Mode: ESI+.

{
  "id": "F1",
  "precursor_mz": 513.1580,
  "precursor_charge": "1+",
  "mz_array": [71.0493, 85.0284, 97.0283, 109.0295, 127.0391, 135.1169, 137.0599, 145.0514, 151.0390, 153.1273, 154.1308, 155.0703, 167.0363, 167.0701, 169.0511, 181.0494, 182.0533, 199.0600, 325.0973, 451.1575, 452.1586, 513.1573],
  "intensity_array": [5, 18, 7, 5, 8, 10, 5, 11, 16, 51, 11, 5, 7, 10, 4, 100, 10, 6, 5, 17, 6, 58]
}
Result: Ion C21H30NaO13+, likely [M+Na]+ of C21H30O13; structure open. Another ion of the same compound would help confirm this. Retention time: 2.3 min.
Fragment ions: 71.0493: C4H7O+ | 85.0284: C4H5O2+ | 97.0283: C5H5O2+ | 109.0295: C6H5O2+ | 127.0391: C6H7O3+ | 135.1169: C10H15+ | 137.0599: C8H9O2+ | 151.0390: C8H7O3+ | 153.1273: C10H17O+ | 155.0703: C8H11O3+ | 167.0701: C9H11O3+ | 169.0511: C8H9O4+ | 181.0494: C9H9O4+ | 199.0600: C9H11O5+ | 451.1575: C20H28NaO10+ (loss of CH2O3) | 513.1573: C21H30NaO13+ precursor

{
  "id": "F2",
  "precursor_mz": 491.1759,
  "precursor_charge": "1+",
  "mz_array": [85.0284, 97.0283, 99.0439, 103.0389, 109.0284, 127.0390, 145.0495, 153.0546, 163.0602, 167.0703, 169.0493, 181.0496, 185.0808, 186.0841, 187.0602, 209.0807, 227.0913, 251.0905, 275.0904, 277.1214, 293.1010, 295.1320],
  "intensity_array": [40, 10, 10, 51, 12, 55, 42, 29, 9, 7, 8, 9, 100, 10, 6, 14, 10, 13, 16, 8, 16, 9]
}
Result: Ion C21H31O13+, likely [M+H]+ of C21H30O13; structure open. Retention time: 2.3 min.
Possible structures for C21H30O13 [M+H]+ (probability): COc1cc(OC2OC(COC(=O)CC(C)(O)CC(=O)O)C(O)C(O)C2O)cc(OC)c1OC (in silico) (0.21) | not listed (0.79)
Fragment ions: 85.0284: C4H5O2+ | 97.0283: C5H5O2+ | 99.0439: C5H7O2+ | 103.0389: C4H7O3+ | 109.0284: C6H5O2+ | 127.0390: C6H7O3+ | 145.0495: C6H9O4+ | 153.0546: C8H9O3+ | 163.0602: C6H11O5+ | 167.0703: C9H11O3+ | 169.0493: C8H9O4+ | 181.0496: C9H9O4+ | 185.0808: C9H13O4+ | 187.0602: C8H11O5+ | 209.0807: C11H13O4+ | 227.0913: C11H15O5+ | 251.0905: C13H15O5+ | 277.1214: C19H17O2+ | 293.1010: C15H17O6+ | 295.1320: C19H19O3+

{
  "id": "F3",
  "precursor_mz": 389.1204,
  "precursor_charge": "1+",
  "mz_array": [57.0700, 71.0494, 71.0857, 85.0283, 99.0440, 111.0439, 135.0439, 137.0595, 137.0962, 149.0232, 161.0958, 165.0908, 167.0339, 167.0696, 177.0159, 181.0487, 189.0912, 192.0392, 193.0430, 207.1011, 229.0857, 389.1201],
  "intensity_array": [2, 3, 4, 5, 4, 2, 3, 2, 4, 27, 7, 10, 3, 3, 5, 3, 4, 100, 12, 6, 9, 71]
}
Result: Ion C18H22NaO8+, likely [M+Na]+ of C18H22O8; structure open. Retention time: 2.3 min.
Fragment ions: 71.0857: C5H11+ | 85.0283: C4H5O2+ | 149.0232: C8H5O3+ | 161.0958: C11H13O+ | 165.0908: C10H13O2+ | 177.0159: C7H6NaO4+ | 389.1201: C18H22NaO8+ precursor

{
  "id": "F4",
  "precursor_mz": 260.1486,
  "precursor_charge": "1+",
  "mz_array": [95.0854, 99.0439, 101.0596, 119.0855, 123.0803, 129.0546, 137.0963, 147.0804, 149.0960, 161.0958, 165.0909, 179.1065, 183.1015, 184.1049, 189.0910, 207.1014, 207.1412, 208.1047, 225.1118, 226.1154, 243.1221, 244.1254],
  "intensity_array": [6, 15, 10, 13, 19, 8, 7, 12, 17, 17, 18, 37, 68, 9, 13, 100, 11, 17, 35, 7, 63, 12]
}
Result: Ion C12H22NO5+, likely [M+NH4]+ of C12H18O5; structure open. Retention time: 2.3 min.
Fragment ions: 95.0854: C7H11+ | 99.0439: C5H7O2+ | 101.0596: C5H9O2+ | 119.0855: C9H11+ | 129.0546: C6H9O3+ | 137.0963: C9H13O+ | 147.0804: C10H11O+ | 149.0960: C10H13O+ | 161.0958: C11H13O+ (loss of CH9NO4) | 165.0909: C10H13O2+ (loss of C2H9NO3) | 179.1065: C11H15O2+ (loss of CH7NO3) | 183.1015: C10H15O3+ (loss of C2H7NO2) | 189.0910: C12H13O2+ (loss of H9NO3) | 207.1014: C12H15O3+ (loss of 2 H2O + NH3) | 225.1118: C12H17O4+ (loss of H2O + NH3) | 243.1221: C12H19O5+ (loss of NH3)

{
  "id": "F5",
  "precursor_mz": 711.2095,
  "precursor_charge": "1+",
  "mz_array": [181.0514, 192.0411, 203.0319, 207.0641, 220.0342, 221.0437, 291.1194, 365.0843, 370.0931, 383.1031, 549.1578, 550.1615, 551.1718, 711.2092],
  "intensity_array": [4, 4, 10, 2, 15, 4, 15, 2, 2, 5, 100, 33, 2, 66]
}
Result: Ion C30H40NaO18+, likely [M+Na]+ of C30H40O18; structure open. Retention time: 2.3 min.
Possible structures for C30H40O18 [M+Na]+ (probability): COc1cc(C(=O)OCC2OC(Oc3c(OC)cc(CO)cc3OC)C(O)C(O)C2O)cc(OC)c1OC1OC(CO)C(O)C(O)C1O (in silico) (0.19) | COc1cc(OC2OC(COC(=O)c3cc(OC)c(OC4OC(CO)C(O)C(O)C4O)c(OC)c3)C(O)C(O)C2O)cc(OC)c1OC (in silico) (0.03) | not listed (0.78)
Fragment ions: 549.1578: C24H30NaO13+ | 711.2092: C30H40NaO18+ precursor

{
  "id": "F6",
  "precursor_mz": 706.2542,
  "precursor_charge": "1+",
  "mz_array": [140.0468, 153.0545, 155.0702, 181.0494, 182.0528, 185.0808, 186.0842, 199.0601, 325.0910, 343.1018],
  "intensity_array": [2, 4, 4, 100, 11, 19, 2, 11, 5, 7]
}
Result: Ion C30H44NO18+, likely [M+NH4]+ of C30H40O18; structure open. Retention time: 2.3 min.
Fragment ions: 153.0545: C8H9O3+ | 181.0494: C9H9O4+ | 185.0808: C9H13O4+ | 199.0601: C9H11O5+ | 325.0910: C15H17O8+ | 343.1018: C15H19O9+

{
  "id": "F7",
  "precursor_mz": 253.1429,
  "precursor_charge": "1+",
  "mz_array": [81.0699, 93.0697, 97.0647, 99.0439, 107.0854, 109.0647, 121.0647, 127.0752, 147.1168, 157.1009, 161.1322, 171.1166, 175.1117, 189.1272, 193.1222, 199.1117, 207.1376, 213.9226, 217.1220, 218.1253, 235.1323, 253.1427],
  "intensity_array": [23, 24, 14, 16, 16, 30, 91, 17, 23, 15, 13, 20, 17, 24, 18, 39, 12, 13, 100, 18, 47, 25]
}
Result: The ion is C14H21O4+. Retention time: 2.3 min.
Fragment ions: 81.0699: C6H9+ | 93.0697: C7H9+ | 97.0647: C6H9O+ | 99.0439: C5H7O2+ | 107.0854: C8H11+ | 109.0647: C7H9O+ | 121.0647: C8H9O+ | 127.0752: C7H11O2+ | 147.1168: C11H15+ | 157.1009: C12H13+ (loss of C2H8O4) | 161.1322: C12H17+ (loss of C2H4O4) | 171.1166: C13H15+ (loss of CH6O4) | 175.1117: C12H15O+ (loss of C2H6O3) | 189.1272: C13H17O+ (loss of CH2O2 + H2O) | 193.1222: C12H17O2+ (loss of C2H4O2) | 199.1117: C14H15O+ (loss of 3 H2O) | 207.1376: C13H19O2+ (loss of CH2O2) | 217.1220: C14H17O2+ (loss of 2 H2O) | 235.1323: C14H19O3+ (loss of H2O) | 253.1427: C14H21O4+ precursor

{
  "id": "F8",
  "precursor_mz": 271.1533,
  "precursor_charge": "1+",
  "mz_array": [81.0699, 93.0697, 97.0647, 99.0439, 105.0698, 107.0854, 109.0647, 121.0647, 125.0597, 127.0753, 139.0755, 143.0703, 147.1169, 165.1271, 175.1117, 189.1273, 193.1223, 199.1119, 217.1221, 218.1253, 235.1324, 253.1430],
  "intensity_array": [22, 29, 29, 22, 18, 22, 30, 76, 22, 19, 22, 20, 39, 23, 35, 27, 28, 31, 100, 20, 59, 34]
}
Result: The ion is C14H23O5+. Retention time: 2.3 min.
Fragment ions: 81.0699: C6H9+ | 93.0697: C7H9+ | 97.0647: C6H9O+ | 99.0439: C5H7O2+ | 105.0698: C8H9+ | 107.0854: C8H11+ | 109.0647: C7H9O+ | 121.0647: C8H9O+ | 125.0597: C7H9O2+ | 127.0753: C7H11O2+ | 139.0755: C8H11O2+ | 143.0703: C7H11O3+ | 147.1169: C11H15+ | 165.1271: C11H17O+ | 175.1117: C12H15O+ (loss of C2H8O4) | 189.1273: C13H17O+ (loss of CH6O4) | 193.1223: C12H17O2+ (loss of C2H6O3) | 199.1119: C14H15O+ (loss of H8O4) | 217.1221: C14H17O2+ (loss of 3 H2O) | 235.1324: C14H19O3+ (loss of 2 H2O) | 253.1430: C14H21O4+ (loss of H2O)

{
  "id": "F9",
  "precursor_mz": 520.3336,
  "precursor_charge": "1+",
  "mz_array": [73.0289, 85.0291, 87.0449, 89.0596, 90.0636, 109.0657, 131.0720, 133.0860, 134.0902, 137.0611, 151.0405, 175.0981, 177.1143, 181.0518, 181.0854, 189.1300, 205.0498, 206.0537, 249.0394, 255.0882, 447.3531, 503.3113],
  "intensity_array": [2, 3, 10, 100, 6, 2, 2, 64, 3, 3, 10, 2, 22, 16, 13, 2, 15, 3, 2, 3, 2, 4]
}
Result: The ion is C22H50NO12+. Likely class: Organooxygen compounds. Retention time: 2.4 min.
Fragment ions: 87.0449: C4H7O2+ | 89.0596: C4H9O2+ | 133.0860: C6H13O3+ | 181.0854: C10H13O3+ | 205.0498: C11H9O4+

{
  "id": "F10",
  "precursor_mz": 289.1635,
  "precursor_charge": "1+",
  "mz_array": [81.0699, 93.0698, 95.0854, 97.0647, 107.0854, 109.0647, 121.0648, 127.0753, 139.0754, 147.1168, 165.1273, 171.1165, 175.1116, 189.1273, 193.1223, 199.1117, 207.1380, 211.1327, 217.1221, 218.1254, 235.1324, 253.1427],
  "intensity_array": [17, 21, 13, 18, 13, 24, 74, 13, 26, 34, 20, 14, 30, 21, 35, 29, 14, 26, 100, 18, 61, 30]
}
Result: Ion C14H25O6+, likely [M+H]+ of C14H24O6; structure open. Retention time: 2.4 min.
Possible structures for C14H24O6 [M+H]+ (probability): 3,10-dihydroxy-4,9-dimethyldodec-6-enedioic acid, CC(CC=CCC(C)C(O)CC(=O)O)C(O)CC(=O)O (0.30) | not listed (0.70)
Fragment ions: 81.0699: C6H9+ | 93.0698: C7H9+ | 95.0854: C7H11+ | 97.0647: C6H9O+ | 107.0854: C8H11+ | 109.0647: C7H9O+ | 121.0648: C8H9O+ | 127.0753: C7H11O2+ | 139.0754: C8H11O2+ | 147.1168: C11H15+ | 165.1273: C11H17O+ | 171.1165: C13H15+ | 175.1116: C12H15O+ | 189.1273: C13H17O+ | 193.1223: C12H17O2+ (loss of C2H8O4) | 199.1117: C14H15O+ (loss of H10O5) | 207.1380: C13H19O2+ (loss of CH6O4) | 211.1327: C12H19O3+ (loss of C2H6O3) | 217.1221: C14H17O2+ (loss of H8O4) | 235.1324: C14H19O3+ (loss of 3 H2O) | 253.1427: C14H21O4+ (loss of 2 H2O)

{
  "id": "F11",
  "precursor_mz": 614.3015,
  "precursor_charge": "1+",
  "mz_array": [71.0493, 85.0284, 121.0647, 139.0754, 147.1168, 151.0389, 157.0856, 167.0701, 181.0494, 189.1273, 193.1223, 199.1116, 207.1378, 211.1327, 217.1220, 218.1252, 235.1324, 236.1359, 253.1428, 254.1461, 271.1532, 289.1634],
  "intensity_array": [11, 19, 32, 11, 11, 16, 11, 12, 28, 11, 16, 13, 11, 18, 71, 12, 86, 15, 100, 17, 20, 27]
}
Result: Ion C26H48NO15+, likely [M+NH4]+ of C26H44O15; structure open. Likely class: Fatty Acyls. Retention time: 2.4 min.
Fragment ions: 71.0493: C4H7O+ | 85.0284: C4H5O2+ | 121.0647: C8H9O+ | 139.0754: C8H11O2+ | 147.1168: C11H15+ | 151.0389: C8H7O3+ | 157.0856: C8H13O3+ | 167.0701: C9H11O3+ | 181.0494: C9H9O4+ | 189.1273: C13H17O+ | 193.1223: C12H17O2+ | 199.1116: C14H15O+ | 207.1378: C13H19O2+ | 211.1327: C12H19O3+ | 217.1220: C14H17O2+ | 235.1324: C14H19O3+ | 253.1428: C14H21O4+ | 271.1532: C14H23O5+ | 289.1634: C14H25O6+

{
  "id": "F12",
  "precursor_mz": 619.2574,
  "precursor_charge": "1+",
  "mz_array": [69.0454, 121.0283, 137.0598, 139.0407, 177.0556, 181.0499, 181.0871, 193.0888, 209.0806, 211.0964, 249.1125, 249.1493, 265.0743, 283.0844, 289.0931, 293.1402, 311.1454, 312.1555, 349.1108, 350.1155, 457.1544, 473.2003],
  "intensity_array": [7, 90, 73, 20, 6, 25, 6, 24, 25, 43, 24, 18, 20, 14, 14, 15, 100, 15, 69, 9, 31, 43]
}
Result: Ion C26H44NaO15+, likely [M+Na]+ of C26H44O15; structure open. Another ion of the same compound would help confirm this. Retention time: 2.4 min.
Fragment ions: 121.0283: C7H5O2+ | 137.0598: C8H9O2+ | 177.0556: C10H9O3+ | 181.0499: C9H9O4+ | 181.0871: C10H13O3+ | 209.0806: C11H13O4+ | 211.0964: C11H15O4+ | 249.1125: C14H17O4+ | 249.1493: C15H21O3+ | 289.0931: C12H17O8+ | 293.1402: C16H21O5+

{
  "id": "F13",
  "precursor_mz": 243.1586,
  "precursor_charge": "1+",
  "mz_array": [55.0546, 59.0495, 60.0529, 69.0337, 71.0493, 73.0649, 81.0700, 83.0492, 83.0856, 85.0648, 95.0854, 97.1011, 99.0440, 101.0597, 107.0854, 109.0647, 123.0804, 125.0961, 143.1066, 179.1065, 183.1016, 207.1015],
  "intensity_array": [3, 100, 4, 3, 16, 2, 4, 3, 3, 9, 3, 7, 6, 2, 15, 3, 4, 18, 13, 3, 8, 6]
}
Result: The ion is C13H23O4+. Retention time: 2.4 min.
Fragment ions: 59.0495: C3H7O+ | 71.0493: C4H7O+ | 81.0700: C6H9+ | 85.0648: C5H9O+ | 97.1011: C7H13+ | 99.0440: C5H7O2+ | 107.0854: C8H11+ | 143.1066: C8H15O2+ | 183.1016: C10H15O3+ (loss of C3H8O)

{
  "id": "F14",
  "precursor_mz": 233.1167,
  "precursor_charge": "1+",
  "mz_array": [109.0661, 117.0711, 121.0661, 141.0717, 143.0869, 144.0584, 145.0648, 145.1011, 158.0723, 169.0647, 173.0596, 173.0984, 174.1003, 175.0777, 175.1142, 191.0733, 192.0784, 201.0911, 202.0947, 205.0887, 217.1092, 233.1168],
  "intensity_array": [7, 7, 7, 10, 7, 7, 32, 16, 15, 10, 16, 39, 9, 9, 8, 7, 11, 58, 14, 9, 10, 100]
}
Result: The ion is C14H17O3+. Retention time: 2.4 min.
Fragment ions: 109.0661: C7H9O+ | 117.0711: C9H9+ | 121.0661: C8H9O+ | 143.0869: C11H11+ (loss of C3H6O3) | 145.0648: C10H9O+ (loss of C4H8O2) | 145.1011: C11H13+ (loss of C3H4O3) | 169.0647: C12H9O+ (loss of C2H8O2) | 173.0596: C11H9O2+ (loss of C3H8O) | 201.0911: C13H13O2+ (loss of CH4O) | 233.1168: C14H17O3+ precursor

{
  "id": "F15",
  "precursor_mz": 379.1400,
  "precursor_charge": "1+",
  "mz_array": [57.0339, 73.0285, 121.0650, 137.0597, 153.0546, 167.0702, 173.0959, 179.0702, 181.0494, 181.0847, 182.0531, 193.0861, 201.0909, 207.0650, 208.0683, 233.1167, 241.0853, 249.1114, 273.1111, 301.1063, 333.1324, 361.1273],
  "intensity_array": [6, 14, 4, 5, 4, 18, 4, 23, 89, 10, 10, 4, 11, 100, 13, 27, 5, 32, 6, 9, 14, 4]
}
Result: Ion C19H23O8+, likely [M+H]+ of C19H22O8; structure open. Retention time: 2.4 min.
Possible structures for C19H22O8 [M+H]+ (probability): COc1cc(C(=O)C(CO)c2cc(OC)c(O)c(OC)c2)cc(OC)c1O (0.18) | COc1cc(C(=O)C(CO)Oc2c(OC)cccc2OC)cc(OC)c1O (0.07) | not listed (0.75)
Fragment ions: 57.0339: C3H5O+ | 73.0285: C3H5O2+ | 137.0597: C8H9O2+ | 153.0546: C8H9O3+ | 167.0702: C9H11O3+ | 173.0959: C12H13O+ | 179.0702: C10H11O3+ | 181.0494: C9H9O4+ | 181.0847: C10H13O3+ | 193.0861: C11H13O3+ | 201.0909: C13H13O2+ | 207.0650: C11H11O4+ | 233.1167: C14H17O3+ | 241.0853: C15H13O3+ | 249.1114: C14H17O4+ | 273.1111: C16H17O4+ | 301.1063: C17H17O5+ (loss of C2H6O3) | 333.1324: C18H21O6+ (loss of CH2O2)

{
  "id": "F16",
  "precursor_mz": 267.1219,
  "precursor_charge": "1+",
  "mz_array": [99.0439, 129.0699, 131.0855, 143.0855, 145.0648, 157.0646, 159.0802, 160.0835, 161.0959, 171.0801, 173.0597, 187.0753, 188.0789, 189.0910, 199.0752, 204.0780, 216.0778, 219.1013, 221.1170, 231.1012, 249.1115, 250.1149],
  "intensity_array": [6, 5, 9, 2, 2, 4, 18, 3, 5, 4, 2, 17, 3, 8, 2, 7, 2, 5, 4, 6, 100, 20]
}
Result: The ion is C14H19O5+. Retention time: 2.4 min.
Fragment ions: 99.0439: C5H7O2+ | 129.0699: C10H9+ | 131.0855: C10H11+ | 159.0802: C11H11O+ | 161.0959: C11H13O+ | 187.0753: C12H11O2+ (loss of C2H8O3) | 189.0910: C12H13O2+ (loss of C2H6O3) | 219.1013: C13H15O3+ (loss of CH4O2) | 231.1012: C14H15O3+ (loss of 2 H2O) | 249.1115: C14H17O4+ (loss of H2O)

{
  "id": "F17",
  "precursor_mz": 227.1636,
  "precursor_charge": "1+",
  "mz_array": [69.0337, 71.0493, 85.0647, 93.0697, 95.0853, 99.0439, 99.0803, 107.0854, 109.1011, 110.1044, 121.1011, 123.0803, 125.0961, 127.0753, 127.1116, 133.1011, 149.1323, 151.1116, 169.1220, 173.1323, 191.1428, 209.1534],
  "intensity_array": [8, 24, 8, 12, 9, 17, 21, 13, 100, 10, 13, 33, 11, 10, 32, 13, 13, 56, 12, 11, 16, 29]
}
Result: The ion is C13H23O3+. Retention time: 2.4 min.
Fragment ions: 69.0337: C4H5O+ | 71.0493: C4H7O+ | 85.0647: C5H9O+ | 93.0697: C7H9+ | 95.0853: C7H11+ | 99.0439: C5H7O2+ | 99.0803: C6H11O+ | 107.0854: C8H11+ | 109.1011: C8H13+ | 121.1011: C9H13+ | 127.0753: C7H11O2+ | 127.1116: C8H15O+ | 133.1011: C10H13+ (loss of C3H10O3) | 149.1323: C11H17+ (loss of C2H6O3) | 151.1116: C10H15O+ (loss of C3H8O2) | 169.1220: C10H17O2+ (loss of C3H6O) | 173.1323: C13H17+ (loss of 3 H2O) | 191.1428: C13H19O+ (loss of 2 H2O) | 209.1534: C13H21O2+ (loss of H2O)

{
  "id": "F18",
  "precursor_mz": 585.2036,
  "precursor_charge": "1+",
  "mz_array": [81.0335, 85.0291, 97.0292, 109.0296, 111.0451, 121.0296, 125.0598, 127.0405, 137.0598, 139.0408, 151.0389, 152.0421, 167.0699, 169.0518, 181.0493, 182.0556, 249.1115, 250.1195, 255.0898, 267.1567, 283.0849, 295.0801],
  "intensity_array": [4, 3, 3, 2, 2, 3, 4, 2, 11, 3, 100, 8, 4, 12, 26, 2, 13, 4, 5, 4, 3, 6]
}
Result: Unassigned. Retention time: 2.5 min.

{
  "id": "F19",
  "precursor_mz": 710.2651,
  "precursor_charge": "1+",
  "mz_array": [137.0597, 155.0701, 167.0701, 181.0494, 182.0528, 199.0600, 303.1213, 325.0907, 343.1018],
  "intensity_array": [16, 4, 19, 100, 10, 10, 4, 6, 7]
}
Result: Ion C33H44NO16+, likely [M+NH4]+ of C33H40O16; structure open. Retention time: 2.5 min.
Fragment ions: 137.0597: C8H9O2+ | 167.0701: C9H11O3+ | 181.0494: C9H9O4+ | 199.0600: C9H11O5+ | 325.0907: C15H17O8+ | 343.1018: C15H19O9+

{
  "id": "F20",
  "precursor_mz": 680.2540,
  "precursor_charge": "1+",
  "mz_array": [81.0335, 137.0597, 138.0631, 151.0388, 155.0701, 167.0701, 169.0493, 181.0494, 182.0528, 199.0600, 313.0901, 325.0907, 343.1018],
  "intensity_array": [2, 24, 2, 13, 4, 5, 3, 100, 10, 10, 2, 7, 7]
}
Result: Ion C32H42NO15+, likely [M+NH4]+ of C32H38O15; structure open. Retention time: 2.5 min.
Fragment ions: 137.0597: C8H9O2+ | 151.0388: C8H7O3+ | 167.0701: C9H11O3+ | 181.0494: C9H9O4+ | 199.0600: C9H11O5+ | 325.0907: C15H17O8+ | 343.1018: C15H19O9+

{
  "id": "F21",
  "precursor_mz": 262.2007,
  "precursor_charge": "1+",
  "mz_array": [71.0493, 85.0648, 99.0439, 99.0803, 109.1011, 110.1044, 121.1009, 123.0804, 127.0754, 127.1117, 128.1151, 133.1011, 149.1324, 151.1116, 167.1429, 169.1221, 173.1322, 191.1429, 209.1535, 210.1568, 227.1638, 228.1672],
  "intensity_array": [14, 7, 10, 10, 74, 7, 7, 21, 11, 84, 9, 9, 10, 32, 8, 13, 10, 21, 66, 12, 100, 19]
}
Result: Ion C13H28NO4+, likely [M+NH4]+ of C13H24O4; structure open. Retention time: 2.5 min.
Possible structures for C13H24O4 [M+NH4]+ (probability): CC(=O)CCC(O)C1(C)CCC(C(C)(C)O)O1 (0.11) | not listed (0.89)
Fragment ions: 71.0493: C4H7O+ | 85.0648: C5H9O+ | 99.0439: C5H7O2+ | 99.0803: C6H11O+ | 109.1011: C8H13+ | 121.1009: C9H13+ | 127.0754: C7H11O2+ | 127.1117: C8H15O+ | 133.1011: C10H13+ | 149.1324: C11H17+ | 151.1116: C10H15O+ | 167.1429: C11H19O+ (loss of C2H9NO3) | 169.1221: C10H17O2+ (loss of C3H11NO2) | 173.1322: C13H17+ (loss of H11NO4) | 191.1429: C13H19O+ (loss of H9NO3) | 209.1535: C13H21O2+ (loss of 2 H2O + NH3) | 227.1638: C13H23O3+ (loss of H2O + NH3)

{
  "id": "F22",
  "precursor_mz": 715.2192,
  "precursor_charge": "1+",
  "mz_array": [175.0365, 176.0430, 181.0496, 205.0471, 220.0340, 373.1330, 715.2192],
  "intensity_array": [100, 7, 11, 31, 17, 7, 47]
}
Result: Ion C33H40NaO16+, likely [M+Na]+ of C33H40O16; structure open. Another ion of the same compound would help confirm this. Retention time: 2.5 min.
Fragment ions: 175.0365: C8H8NaO3+ | 181.0496: C9H9O4+ | 205.0471: C9H10NaO4+ | 373.1330: C13H25O12+ | 715.2192: C33H40NaO16+ precursor

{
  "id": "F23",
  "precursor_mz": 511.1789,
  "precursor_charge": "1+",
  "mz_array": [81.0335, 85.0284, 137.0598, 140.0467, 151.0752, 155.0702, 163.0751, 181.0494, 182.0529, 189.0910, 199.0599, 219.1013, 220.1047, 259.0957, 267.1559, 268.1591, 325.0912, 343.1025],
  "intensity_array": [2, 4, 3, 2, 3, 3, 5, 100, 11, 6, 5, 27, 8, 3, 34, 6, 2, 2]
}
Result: The ion is C24H31O12+. Retention time: 2.5 min.
Fragment ions: 163.0751: C10H11O2+ | 181.0494: C9H9O4+ | 189.0910: C12H13O2+ | 199.0599: C9H11O5+ | 219.1013: C13H15O3+

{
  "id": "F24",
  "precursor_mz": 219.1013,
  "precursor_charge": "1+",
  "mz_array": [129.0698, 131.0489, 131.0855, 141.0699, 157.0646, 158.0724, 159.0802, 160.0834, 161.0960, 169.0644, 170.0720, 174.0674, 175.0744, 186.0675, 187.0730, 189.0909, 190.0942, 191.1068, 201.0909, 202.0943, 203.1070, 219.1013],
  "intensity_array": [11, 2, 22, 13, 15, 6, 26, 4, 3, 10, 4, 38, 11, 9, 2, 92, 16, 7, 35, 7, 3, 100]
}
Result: The ion is C13H15O3+. Retention time: 2.5 min.
Fragment ions: 129.0698: C10H9+ (loss of C3H6O3) | 131.0855: C10H11+ (loss of C3H4O3) | 141.0699: C11H9+ (loss of C2H6O3) | 157.0646: C11H9O+ (loss of C2H6O2) | 159.0802: C11H11O+ (loss of C2H4O2) | 169.0644: C12H9O+ (loss of CH6O2) | 175.0744: C11H11O2+ (loss of C2H4O) | 189.0909: C12H13O2+ (loss of CH2O) | 191.1068: C12H15O2+ (loss of CO) | 201.0909: C13H13O2+ (loss of H2O) | 219.1013: C13H15O3+ precursor

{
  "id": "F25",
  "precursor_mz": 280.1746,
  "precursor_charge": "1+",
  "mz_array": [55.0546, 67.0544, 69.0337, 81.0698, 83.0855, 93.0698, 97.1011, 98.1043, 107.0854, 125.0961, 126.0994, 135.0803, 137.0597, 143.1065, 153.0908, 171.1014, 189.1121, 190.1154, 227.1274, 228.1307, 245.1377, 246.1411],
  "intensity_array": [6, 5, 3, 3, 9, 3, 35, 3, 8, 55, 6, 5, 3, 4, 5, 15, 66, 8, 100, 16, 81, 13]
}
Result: Ion C12H26NO6+, likely [M+NH4]+ of C12H22O6; structure open. Retention time: 2.5 min.
Fragment ions: 55.0546: C4H7+ | 67.0544: C5H7+ | 83.0855: C6H11+ | 97.1011: C7H13+ | 107.0854: C8H11+ | 135.0803: C9H11O+ | 153.0908: C9H13O2+ | 171.1014: C9H15O3+ | 189.1121: C9H17O4+ (loss of C3H9NO2) | 227.1274: C12H19O4+ (loss of 2 H2O + NH3) | 245.1377: C12H21O5+ (loss of H2O + NH3)

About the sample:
Organism: Homo sapiens
Mass spectrometer: Q Exactive
Preparation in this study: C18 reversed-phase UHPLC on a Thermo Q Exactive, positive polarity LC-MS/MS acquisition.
Material: feces
Method: C18 RP-UHPLC, positive mode, Q Exactive
Dataset: ONR HumanStudy
Tags: Sleep
Accession: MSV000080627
